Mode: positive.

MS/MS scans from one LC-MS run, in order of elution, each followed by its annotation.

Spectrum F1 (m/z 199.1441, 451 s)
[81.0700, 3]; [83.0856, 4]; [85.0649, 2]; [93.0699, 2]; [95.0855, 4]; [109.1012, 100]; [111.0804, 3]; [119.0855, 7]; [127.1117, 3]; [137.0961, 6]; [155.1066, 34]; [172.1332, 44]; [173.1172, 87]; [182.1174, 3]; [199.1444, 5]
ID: Ion formula C10H19N2O2+; adduct and structure open. Estimated probability 0.97.
Assigned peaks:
  95.0855 C7H11+ loss of C3H8N2O2
  109.1012 C8H13+ loss of C2H6N2O2
  119.0855 C9H11+ loss of CH8N2O2
  137.0961 C9H13O+ loss of CH6N2O
  155.1066 C9H15O2+ loss of CH4N2
  172.1332 C9H18NO2+ loss of HCN
  199.1444 C10H19N2O2+ (precursor)

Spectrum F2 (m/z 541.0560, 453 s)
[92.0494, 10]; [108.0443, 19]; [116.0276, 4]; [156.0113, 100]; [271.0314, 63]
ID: Unknown.

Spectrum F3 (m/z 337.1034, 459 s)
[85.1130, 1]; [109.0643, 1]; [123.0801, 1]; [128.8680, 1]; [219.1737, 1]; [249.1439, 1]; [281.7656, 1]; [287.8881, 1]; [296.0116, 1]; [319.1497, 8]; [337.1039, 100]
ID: Not annotated.

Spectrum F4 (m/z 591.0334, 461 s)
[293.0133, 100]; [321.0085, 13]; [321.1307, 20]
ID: No confident match or formula.

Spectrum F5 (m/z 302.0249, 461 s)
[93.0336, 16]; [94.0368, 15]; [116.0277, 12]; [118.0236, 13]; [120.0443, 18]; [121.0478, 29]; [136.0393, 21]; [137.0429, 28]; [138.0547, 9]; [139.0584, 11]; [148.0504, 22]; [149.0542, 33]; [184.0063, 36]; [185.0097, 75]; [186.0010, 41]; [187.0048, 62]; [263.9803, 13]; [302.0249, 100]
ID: Not annotated.

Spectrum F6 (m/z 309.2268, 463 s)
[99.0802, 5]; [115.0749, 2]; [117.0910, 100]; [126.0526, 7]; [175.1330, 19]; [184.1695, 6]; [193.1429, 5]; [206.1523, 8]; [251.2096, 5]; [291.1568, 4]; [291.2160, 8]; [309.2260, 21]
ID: C15H33O6+; most likely C15H32O6 as [M+H]+. No structure assigned. Estimated probability 0.96.
Assigned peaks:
  99.0802 C6H11O+
  117.0910 C6H13O2+ loss of C9H20O4
  175.1330 C9H19O3+ loss of C6H14O3
  193.1429 C9H21O4+ loss of C6H12O2
  291.2160 C15H31O5+ loss of H2O
  309.2260 C15H33O6+ (precursor)
Chance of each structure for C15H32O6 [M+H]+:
  PPG (5), CC(O)COC(C)COC(C)COC(C)COC(C)CO 0.19
  OCCCOCCCOCCCOCCCOCCCO 0.10
  CC(O)COCC(C)OC(C)COCC(C)OC(C)CO 0.08
  CC(O)COC(C)COCC(C)OCC(C)OCC(C)O 0.05
  CC(O)COCC(C)OCC(C)OCC(C)OCC(C)O (in silico) 0.03
  something else 0.55

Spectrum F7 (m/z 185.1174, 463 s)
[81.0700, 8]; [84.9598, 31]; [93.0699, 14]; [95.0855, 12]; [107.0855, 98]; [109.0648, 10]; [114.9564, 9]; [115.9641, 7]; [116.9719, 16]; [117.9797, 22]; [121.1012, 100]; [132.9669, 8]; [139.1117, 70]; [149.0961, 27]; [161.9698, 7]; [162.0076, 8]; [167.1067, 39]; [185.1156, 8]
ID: Ion formula C10H17O3+; adduct and structure open. Estimated probability 0.99.
Assigned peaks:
  81.0700 C6H9+ loss of C4H8O3
  93.0699 C7H9+ loss of C3H8O3
  95.0855 C7H11+ loss of C3H6O3
  107.0855 C8H11+ loss of C2H6O3
  109.0648 C7H9O+ loss of C3H8O2
  121.1012 C9H13+ loss of CH2O2 + H2O
  139.1117 C9H15O+ loss of CH2O2
  149.0961 C10H13O+ loss of 2 H2O
  167.1067 C10H15O2+ loss of H2O
  185.1156 C10H17O3+ (precursor)

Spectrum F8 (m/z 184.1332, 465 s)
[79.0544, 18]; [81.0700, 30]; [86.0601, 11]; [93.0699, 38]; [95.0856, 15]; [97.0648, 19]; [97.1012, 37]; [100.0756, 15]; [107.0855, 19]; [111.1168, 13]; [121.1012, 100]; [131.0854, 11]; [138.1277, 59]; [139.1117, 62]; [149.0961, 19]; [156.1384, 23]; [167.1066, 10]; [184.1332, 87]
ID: Ion formula C10H18NO2+; adduct and structure open. Estimated probability 1.00.
Assigned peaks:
  79.0544 C6H7+ loss of C4H11NO2
  81.0700 C6H9+ loss of C4H9NO2
  86.0601 C4H8NO+ loss of C6H10O
  93.0699 C7H9+ loss of C3H9NO2
  95.0856 C7H11+ loss of C3H7NO2
  97.0648 C6H9O+ loss of C4H9NO
  97.1012 C7H13+ loss of C3H5NO2
  100.0756 C5H10NO+ loss of C5H8O
  107.0855 C8H11+ loss of C2H7NO2
  111.1168 C8H15+ loss of C2H3NO2
  121.1012 C9H13+ loss of CH5NO2
  131.0854 C10H11+ loss of 2 H2O + NH3
  138.1277 C9H16N+ loss of CH2O2
  139.1117 C9H15O+ loss of CH3NO
  149.0961 C10H13O+ loss of H2O + NH3
  156.1384 C9H18NO+ loss of CO
  167.1066 C10H15O2+ loss of NH3
  184.1332 C10H18NO2+ (precursor)

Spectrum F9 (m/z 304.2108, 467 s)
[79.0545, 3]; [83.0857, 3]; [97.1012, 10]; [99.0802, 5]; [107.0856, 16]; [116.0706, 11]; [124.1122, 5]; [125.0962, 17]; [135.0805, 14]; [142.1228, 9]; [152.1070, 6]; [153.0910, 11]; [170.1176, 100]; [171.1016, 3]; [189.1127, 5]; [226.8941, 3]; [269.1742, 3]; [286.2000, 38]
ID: C15H30NO5+; most likely C15H29NO5 as [M+H]+. No structure assigned. Estimated probability 0.80.
Assigned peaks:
  97.1012 C7H13+
  99.0802 C6H11O+
  107.0856 C8H11+ loss of C7H19NO5
  116.0706 C5H10NO2+ loss of C10H20O3
  124.1122 C8H14N+ loss of C7H16O5
  125.0962 C8H13O+ loss of C7H17NO4
  135.0805 C9H11O+ loss of C6H19NO4
  142.1228 C8H16NO+ loss of C7H14O4
  152.1070 C9H14NO+ loss of C6H16O4
  153.0910 C9H13O2+ loss of C6H17NO3
  170.1176 C9H16NO2+ loss of C6H14O3
  189.1127 C9H17O4+ loss of C6H13NO
  286.2000 C15H28NO4+ loss of H2O
Chance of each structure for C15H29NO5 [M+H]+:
  CCOCCOCCOC(=O)CCCCCCCC(N)=O (in silico) 0.13
  something else 0.87

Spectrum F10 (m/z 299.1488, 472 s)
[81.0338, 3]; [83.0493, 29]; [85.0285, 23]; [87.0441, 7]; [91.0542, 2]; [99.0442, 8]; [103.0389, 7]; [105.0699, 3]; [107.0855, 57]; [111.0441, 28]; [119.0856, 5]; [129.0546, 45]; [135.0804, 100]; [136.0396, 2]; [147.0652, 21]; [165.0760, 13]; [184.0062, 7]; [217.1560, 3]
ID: C15H23O6+; most likely C15H22O6 as [M+H]+. No structure assigned. Estimated probability 0.98.
Assigned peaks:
  83.0493 C5H7O+
  85.0285 C4H5O2+
  87.0441 C4H7O2+
  99.0442 C5H7O2+
  103.0389 C4H7O3+ loss of C11H16O3
  107.0855 C8H11+ loss of C7H12O6
  111.0441 C6H7O2+ loss of C9H16O4
  119.0856 C9H11+ loss of C6H12O6
  129.0546 C6H9O3+ loss of C9H14O3
  135.0804 C9H11O+ loss of C6H12O5
  147.0652 C6H11O4+ loss of C9H12O2
  165.0760 C6H13O5+ loss of C9H10O
Chance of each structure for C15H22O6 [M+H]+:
  Cc1ccc(C2OCC(O)C(C(O)C(O)CO)O2)cc1C 0.15
  Cc1ccc(C2OC(CO)C(O)C(C(O)CO)O2)cc1C 0.08
  Cc1ccc(C2OCC(O)C(C(O)C(O)CO)O2)c(C)c1 0.06
  something else 0.71

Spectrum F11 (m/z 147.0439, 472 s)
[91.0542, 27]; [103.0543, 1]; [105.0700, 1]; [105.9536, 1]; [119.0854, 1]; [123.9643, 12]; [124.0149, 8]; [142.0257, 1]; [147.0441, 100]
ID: Ion formula C9H7O2+; adduct and structure open. Estimated probability 0.99.
Assigned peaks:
  91.0542 C7H7+ loss of C2O2
  147.0441 C9H7O2+ (precursor)

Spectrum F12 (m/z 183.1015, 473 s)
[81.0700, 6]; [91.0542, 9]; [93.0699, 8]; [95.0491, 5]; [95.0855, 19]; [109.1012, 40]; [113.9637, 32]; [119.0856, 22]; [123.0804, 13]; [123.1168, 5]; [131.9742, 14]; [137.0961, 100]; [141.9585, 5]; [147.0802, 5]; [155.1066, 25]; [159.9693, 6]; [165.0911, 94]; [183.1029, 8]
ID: C10H15O3+; most likely C10H14O3 as [M+H]+. No structure assigned. Estimated probability 0.92.
Assigned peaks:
  81.0700 C6H9+ loss of C4H6O3
  91.0542 C7H7+ loss of C3H8O3
  93.0699 C7H9+ loss of C3H6O3
  95.0491 C6H7O+ loss of C4H8O2
  95.0855 C7H11+ loss of C3H4O3
  109.1012 C8H13+ loss of C2H2O3
  119.0856 C9H11+ loss of CH2O2 + H2O
  123.0804 C8H11O+ loss of C2H4O2
  137.0961 C9H13O+ loss of CH2O2
  147.0802 C10H11O+ loss of 2 H2O
  155.1066 C9H15O2+ loss of CO
  165.0911 C10H13O2+ loss of H2O
  183.1029 C10H15O3+ (precursor)

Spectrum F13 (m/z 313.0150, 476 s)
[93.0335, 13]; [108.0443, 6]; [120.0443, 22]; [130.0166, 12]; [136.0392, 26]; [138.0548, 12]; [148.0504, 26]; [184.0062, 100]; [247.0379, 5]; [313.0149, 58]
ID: C11H10ClN4O3S+; most likely C11H9ClN4O3S as [M+H]+. No structure assigned. Estimated probability 1.00.
Assigned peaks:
  93.0335 C6H5O+
  108.0443 C6H6NO+
  120.0443 C7H6NO+ loss of C4H4ClN3O2S
  130.0166 C4H5ClN3+ loss of C7H5NO3S
  136.0392 C7H6NO2+ loss of C4H4ClN3OS
  138.0548 C7H8NO2+ loss of C4H2ClN3OS
  148.0504 C7H6N3O+ loss of C4H4ClNO2S
  184.0062 C7H6NO3S+ loss of C4H4ClN3
  247.0379 C11H8ClN4O+ loss of H2O2S
  313.0149 C11H10ClN4O3S+ (precursor)
Chance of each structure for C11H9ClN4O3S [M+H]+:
  N-[4-[(6-chloropyridazin-3-yl)sulfamoyl]phenyl]formamide, O=CNc1ccc(S(=O)(=O)Nc2ccc(Cl)nn2)cc1 (in silico) 0.23
  something else 0.77

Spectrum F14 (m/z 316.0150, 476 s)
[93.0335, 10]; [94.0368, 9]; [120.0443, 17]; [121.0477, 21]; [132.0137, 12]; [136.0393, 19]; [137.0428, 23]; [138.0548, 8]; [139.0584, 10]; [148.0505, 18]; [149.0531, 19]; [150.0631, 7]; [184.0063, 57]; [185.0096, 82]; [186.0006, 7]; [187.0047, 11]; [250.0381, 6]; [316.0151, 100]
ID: Unassigned.

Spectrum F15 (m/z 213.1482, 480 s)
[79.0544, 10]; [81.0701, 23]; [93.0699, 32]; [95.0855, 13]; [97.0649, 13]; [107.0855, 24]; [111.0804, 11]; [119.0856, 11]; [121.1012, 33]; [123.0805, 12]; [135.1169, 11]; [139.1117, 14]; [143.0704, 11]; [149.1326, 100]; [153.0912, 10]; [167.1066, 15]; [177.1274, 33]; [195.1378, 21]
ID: Ion formula C12H21O3+; adduct and structure open. Estimated probability 1.00.
Assigned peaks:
  79.0544 C6H7+ loss of C6H14O3
  81.0701 C6H9+ loss of C6H12O3
  93.0699 C7H9+ loss of C5H12O3
  95.0855 C7H11+ loss of C5H10O3
  97.0649 C6H9O+ loss of C6H12O2
  107.0855 C8H11+ loss of C4H10O3
  111.0804 C7H11O+ loss of C5H10O2
  119.0856 C9H11+ loss of C3H10O3
  121.1012 C9H13+ loss of C3H8O3
  123.0805 C8H11O+ loss of C4H10O2
  135.1169 C10H15+ loss of C2H6O3
  139.1117 C9H15O+ loss of C3H6O2
  143.0704 C7H11O3+ loss of C5H10
  149.1326 C11H17+ loss of CH2O2 + H2O
  153.0912 C9H13O2+ loss of C3H8O
  167.1066 C10H15O2+ loss of C2H6O
  177.1274 C12H17O+ loss of 2 H2O
  195.1378 C12H19O2+ loss of H2O

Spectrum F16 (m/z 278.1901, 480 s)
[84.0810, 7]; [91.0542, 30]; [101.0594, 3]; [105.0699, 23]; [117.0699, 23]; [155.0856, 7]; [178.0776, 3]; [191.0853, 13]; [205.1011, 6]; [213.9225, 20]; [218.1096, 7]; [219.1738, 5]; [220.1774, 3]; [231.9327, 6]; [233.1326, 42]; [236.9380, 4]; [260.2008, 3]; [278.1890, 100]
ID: Ion formula C20H24N+; adduct and structure open. Estimated probability 1.00.
Assigned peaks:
  84.0810 C5H10N+ loss of C15H14
  91.0542 C7H7+ loss of C13H17N
  105.0699 C8H9+ loss of C12H15N
  117.0699 C9H9+ loss of C11H15N
  155.0856 C12H11+ loss of C8H13N
  191.0853 C15H11+ loss of C5H13N
  205.1011 C16H13+ loss of C4H11N
  218.1096 C17H14+•
  233.1326 C18H17+ loss of C2H7N
  278.1890 C20H24N+ (precursor)

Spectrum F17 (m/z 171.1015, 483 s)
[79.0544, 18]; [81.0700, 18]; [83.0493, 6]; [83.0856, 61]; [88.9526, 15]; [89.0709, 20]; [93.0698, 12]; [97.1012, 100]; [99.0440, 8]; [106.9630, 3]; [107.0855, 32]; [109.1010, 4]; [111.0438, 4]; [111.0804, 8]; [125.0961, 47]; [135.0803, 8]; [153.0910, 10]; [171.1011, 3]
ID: Ion formula C9H15O3+; adduct and structure open. Estimated probability 1.00.
Assigned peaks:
  79.0544 C6H7+ loss of C3H8O3
  81.0700 C6H9+ loss of C3H6O3
  83.0493 C5H7O+ loss of C4H8O2
  83.0856 C6H11+ loss of C3H4O3
  93.0698 C7H9+ loss of C2H6O3
  97.1012 C7H13+ loss of C2H2O3
  99.0440 C5H7O2+ loss of C4H8O
  107.0855 C8H11+ loss of CH2O2 + H2O
  111.0804 C7H11O+ loss of C2H4O2
  125.0961 C8H13O+ loss of CH2O2
  135.0803 C9H11O+ loss of 2 H2O
  153.0910 C9H13O2+ loss of H2O
  171.1011 C9H15O3+ (precursor)

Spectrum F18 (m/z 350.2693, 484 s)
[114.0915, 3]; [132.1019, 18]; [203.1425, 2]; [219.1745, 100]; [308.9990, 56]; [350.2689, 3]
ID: C21H36NO3+; most likely C21H35NO3 as [M+H]+. No structure assigned. Estimated probability 0.99.
Assigned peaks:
  132.1019 C6H14NO2+
  219.1745 C15H23O+ loss of C6H13NO2
  350.2689 C21H36NO3+ (precursor)

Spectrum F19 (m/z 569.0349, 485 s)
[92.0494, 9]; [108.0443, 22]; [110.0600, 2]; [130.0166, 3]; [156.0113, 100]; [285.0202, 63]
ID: Ion formula C20H19Cl2N8O4S2+; adduct and structure open. Likely class: Benzene and substituted derivatives. Estimated probability 1.00.
Assigned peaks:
  92.0494 C6H6N+
  108.0443 C6H6NO+

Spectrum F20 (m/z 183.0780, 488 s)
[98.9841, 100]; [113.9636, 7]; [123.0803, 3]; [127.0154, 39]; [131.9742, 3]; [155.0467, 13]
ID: C6H15O4P, seen as [M+H]+; assigned to Triethyl phosphate, CCOP(=O)(OCC)OCC. Likely class: Organic phosphoric acids and derivatives. Estimated probability 0.98.
Assigned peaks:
  98.9841 H4O4P+ loss of C6H12
  127.0154 C2H8O4P+ loss of C4H8
  155.0467 C4H12O4P+ loss of C2H4
Chance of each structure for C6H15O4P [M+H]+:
  Triethyl phosphate, CCOP(=O)(OCC)OCC 0.98
  something else 0.02

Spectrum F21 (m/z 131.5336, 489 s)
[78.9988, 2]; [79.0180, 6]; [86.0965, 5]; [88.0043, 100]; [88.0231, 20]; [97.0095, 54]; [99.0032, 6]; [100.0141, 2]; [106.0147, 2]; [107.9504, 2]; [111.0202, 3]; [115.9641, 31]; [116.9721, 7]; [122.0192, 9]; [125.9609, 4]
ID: Unassigned.

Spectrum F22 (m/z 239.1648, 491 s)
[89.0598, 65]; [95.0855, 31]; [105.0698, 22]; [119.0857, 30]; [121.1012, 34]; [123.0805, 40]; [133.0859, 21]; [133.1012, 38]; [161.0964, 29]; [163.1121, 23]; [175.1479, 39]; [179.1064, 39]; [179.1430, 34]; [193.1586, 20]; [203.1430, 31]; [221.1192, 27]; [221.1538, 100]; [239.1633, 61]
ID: Ion formula C14H23O3+; adduct and structure open. Estimated probability 1.00.
Assigned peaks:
  95.0855 C7H11+ loss of C7H12O3
  105.0698 C8H9+ loss of C6H14O3
  119.0857 C9H11+ loss of C5H12O3
  121.1012 C9H13+ loss of C5H10O3
  123.0805 C8H11O+ loss of C6H12O2
  133.1012 C10H13+ loss of C4H10O3
  161.0964 C11H13O+ loss of C3H10O2
  163.1121 C11H15O+ loss of C3H8O2
  175.1479 C13H19+ loss of CH2O2 + H2O
  179.1064 C11H15O2+ loss of C3H8O
  179.1430 C12H19O+ loss of C2H4O2
  193.1586 C13H21O+ loss of CH2O2
  203.1430 C14H19O+ loss of 2 H2O
  221.1538 C14H21O2+ loss of H2O
  239.1633 C14H23O3+ (precursor)

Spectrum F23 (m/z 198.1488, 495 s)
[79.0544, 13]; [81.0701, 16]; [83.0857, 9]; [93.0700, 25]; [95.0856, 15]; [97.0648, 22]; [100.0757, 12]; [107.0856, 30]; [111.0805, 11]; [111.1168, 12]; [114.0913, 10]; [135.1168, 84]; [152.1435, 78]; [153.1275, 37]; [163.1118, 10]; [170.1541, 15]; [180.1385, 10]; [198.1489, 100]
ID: Ion formula C11H20NO2+; adduct and structure open. Estimated probability 1.00.
Assigned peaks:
  79.0544 C6H7+ loss of C5H13NO2
  81.0701 C6H9+ loss of C5H11NO2
  83.0857 C6H11+ loss of C5H9NO2
  93.0700 C7H9+ loss of C4H11NO2
  95.0856 C7H11+ loss of C4H9NO2
  97.0648 C6H9O+ loss of C5H11NO
  100.0757 C5H10NO+ loss of C6H10O
  107.0856 C8H11+ loss of C3H9NO2
  111.0805 C7H11O+ loss of C4H9NO
  111.1168 C8H15+ loss of C3H5NO2
  114.0913 C6H12NO+ loss of C5H8O
  135.1168 C10H15+ loss of CH5NO2
  152.1435 C10H18N+ loss of CH2O2
  153.1275 C10H17O+ loss of CH3NO
  163.1118 C11H15O+ loss of H2O + NH3
  170.1541 C10H20NO+ loss of CO
  180.1385 C11H18NO+ loss of H2O
  198.1489 C11H20NO2+ (precursor)

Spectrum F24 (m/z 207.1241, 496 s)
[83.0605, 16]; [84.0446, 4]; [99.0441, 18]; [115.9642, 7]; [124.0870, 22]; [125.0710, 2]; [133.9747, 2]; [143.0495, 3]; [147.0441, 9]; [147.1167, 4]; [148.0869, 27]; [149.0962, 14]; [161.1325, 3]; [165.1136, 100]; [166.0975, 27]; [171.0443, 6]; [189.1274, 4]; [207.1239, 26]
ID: C10H15N4O+; most likely C10H14N4O as [M+H]+. No structure assigned. Estimated probability 0.78.
Assigned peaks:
  83.0605 C4H7N2+ loss of C6H8N2O
  124.0870 C6H10N3+ loss of C4H5NO
  148.0869 C8H10N3+ loss of C2H5NO
  165.1136 C8H13N4+ loss of C2H2O
  166.0975 C8H12N3O+ loss of C2H3N
  207.1239 C10H15N4O+ (precursor)

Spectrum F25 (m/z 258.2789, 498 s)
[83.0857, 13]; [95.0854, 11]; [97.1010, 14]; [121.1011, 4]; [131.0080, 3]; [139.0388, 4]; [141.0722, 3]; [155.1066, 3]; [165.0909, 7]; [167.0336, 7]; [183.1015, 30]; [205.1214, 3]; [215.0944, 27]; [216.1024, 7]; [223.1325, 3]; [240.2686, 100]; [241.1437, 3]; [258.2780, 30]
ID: C16H36NO+; most likely C16H35NO as [M+H]+. No structure assigned. Estimated probability 0.96.
Assigned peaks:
  83.0857 C6H11+ loss of C10H25NO
  95.0854 C7H11+ loss of C9H25NO
  97.1010 C7H13+ loss of C9H23NO
  240.2686 C16H34N+ loss of H2O
  258.2780 C16H36NO+ (precursor)
Chance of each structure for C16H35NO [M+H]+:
  1-aminohexadecan-2-ol, CCCCCCCCCCCCCCC(O)CN 0.21
  something else 0.79

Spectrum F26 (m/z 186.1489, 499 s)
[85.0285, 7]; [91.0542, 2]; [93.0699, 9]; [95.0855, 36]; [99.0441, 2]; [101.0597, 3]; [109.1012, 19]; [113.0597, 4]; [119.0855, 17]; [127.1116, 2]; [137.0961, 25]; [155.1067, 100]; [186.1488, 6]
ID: Ion formula C10H20NO2+; adduct and structure open. Estimated probability 1.00.
Assigned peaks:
  85.0285 C4H5O2+ loss of C6H15N
  93.0699 C7H9+ loss of C3H11NO2
  95.0855 C7H11+ loss of C3H9NO2
  109.1012 C8H13+ loss of C2H7NO2
  119.0855 C9H11+ loss of CH9NO2
  137.0961 C9H13O+ loss of CH7NO
  155.1067 C9H15O2+ loss of CH5N
  186.1488 C10H20NO2+ (precursor)

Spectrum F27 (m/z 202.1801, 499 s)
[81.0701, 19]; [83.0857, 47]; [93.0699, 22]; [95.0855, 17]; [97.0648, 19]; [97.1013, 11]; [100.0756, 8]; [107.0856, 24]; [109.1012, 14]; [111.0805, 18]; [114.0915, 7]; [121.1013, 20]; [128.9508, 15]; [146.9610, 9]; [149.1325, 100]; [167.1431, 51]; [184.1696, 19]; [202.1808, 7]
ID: Ion formula C11H24NO2+; adduct and structure open. Estimated probability 1.00.
Assigned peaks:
  81.0701 C6H9+ loss of C5H15NO2
  83.0857 C6H11+ loss of C5H13NO2
  93.0699 C7H9+ loss of C4H15NO2
  95.0855 C7H11+ loss of C4H13NO2
  97.0648 C6H9O+ loss of C5H15NO
  97.1013 C7H13+ loss of C4H11NO2
  100.0756 C5H10NO+ loss of C6H14O
  107.0856 C8H11+ loss of C3H13NO2
  109.1012 C8H13+ loss of C3H11NO2
  111.0805 C7H11O+ loss of C4H13NO
  114.0915 C6H12NO+ loss of C5H12O
  121.1013 C9H13+ loss of C2H11NO2
  149.1325 C11H17+ loss of 2 H2O + NH3
  167.1431 C11H19O+ loss of H2O + NH3
  184.1696 C11H22NO+ loss of H2O
  202.1808 C11H24NO2+ (precursor)

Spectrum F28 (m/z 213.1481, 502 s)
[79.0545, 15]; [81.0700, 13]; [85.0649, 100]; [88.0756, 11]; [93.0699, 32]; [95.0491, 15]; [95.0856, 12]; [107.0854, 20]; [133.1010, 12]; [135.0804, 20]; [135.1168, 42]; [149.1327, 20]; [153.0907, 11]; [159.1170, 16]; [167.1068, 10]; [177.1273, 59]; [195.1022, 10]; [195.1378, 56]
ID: Ion formula C12H21O3+; adduct and structure open. Estimated probability 0.99.
Assigned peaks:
  79.0545 C6H7+ loss of C6H14O3
  81.0700 C6H9+ loss of C6H12O3
  85.0649 C5H9O+ loss of C7H12O2
  93.0699 C7H9+ loss of C5H12O3
  95.0491 C6H7O+ loss of C6H14O2
  95.0856 C7H11+ loss of C5H10O3
  107.0854 C8H11+ loss of C4H10O3
  133.1010 C10H13+ loss of C2H8O3
  135.0804 C9H11O+ loss of C3H10O2
  135.1168 C10H15+ loss of C2H6O3
  149.1327 C11H17+ loss of CH2O2 + H2O
  153.0907 C9H13O2+ loss of C3H8O
  159.1170 C12H15+ loss of 3 H2O
  167.1068 C10H15O2+ loss of C2H6O
  177.1273 C12H17O+ loss of 2 H2O
  195.1378 C12H19O2+ loss of H2O

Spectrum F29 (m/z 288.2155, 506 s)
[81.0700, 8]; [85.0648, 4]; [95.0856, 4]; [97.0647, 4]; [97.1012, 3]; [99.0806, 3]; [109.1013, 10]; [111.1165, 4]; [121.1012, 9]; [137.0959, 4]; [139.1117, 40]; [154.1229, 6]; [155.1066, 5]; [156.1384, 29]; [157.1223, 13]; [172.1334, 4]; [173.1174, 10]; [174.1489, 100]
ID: Ion formula C15H30NO4+; adduct and structure open. Estimated probability 0.99.
Assigned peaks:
  81.0700 C6H9+
  109.1013 C8H13+ loss of C7H17NO4
  121.1012 C9H13+ loss of C6H17NO4
  139.1117 C9H15O+ loss of C6H15NO3
  154.1229 C9H16NO+ loss of C6H14O3
  155.1066 C9H15O2+ loss of C6H15NO2
  156.1384 C9H18NO+ loss of C6H12O3
  157.1223 C9H17O2+ loss of C6H13NO2
  172.1334 C9H18NO2+ loss of C6H12O2
  173.1174 C9H17O3+ loss of C6H13NO
  174.1489 C9H20NO2+ loss of C6H10O2
